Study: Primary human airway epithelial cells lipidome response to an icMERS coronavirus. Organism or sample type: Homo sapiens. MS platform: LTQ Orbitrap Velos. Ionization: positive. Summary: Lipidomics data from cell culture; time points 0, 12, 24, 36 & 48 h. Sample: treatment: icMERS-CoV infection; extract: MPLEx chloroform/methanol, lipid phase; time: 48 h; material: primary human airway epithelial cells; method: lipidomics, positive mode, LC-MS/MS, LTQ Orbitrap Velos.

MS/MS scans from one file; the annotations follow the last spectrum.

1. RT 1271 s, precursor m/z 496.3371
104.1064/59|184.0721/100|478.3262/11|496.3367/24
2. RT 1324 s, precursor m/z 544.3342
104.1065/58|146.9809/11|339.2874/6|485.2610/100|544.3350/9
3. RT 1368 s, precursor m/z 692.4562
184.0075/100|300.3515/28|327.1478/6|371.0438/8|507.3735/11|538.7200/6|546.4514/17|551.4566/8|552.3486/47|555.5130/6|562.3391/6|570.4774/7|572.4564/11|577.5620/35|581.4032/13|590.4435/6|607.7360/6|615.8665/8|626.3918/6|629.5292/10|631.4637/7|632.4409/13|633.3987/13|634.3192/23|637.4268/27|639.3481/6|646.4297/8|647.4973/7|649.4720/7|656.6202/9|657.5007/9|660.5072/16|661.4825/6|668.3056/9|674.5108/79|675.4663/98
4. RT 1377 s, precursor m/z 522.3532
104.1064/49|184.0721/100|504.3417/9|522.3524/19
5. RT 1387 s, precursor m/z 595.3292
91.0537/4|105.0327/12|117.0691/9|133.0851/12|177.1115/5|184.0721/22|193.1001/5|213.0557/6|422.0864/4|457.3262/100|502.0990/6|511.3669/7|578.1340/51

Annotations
1 (496.3371): [M+H]+ of LPC 16:0, C24H50NO7P (rule-based lipid annotation). Branching and the place of the chain on the backbone are not determined.
2 (544.3342): C26H52NNaO7P+; most likely C26H52NO7P as [M+Na]+. No structure assigned.
3 (692.4562): Unknown.
4 (522.3532): Assigned ions: 504.3417 C26H51NO6P+, 184.0721 C5H15NO4P+, 104.1064 C5H14NO+. Lipid: LPC 18:1 (C26H52NO7P, [M+H]+). The chain is known only by its carbons and double bonds.
5 (595.3292): No annotation.
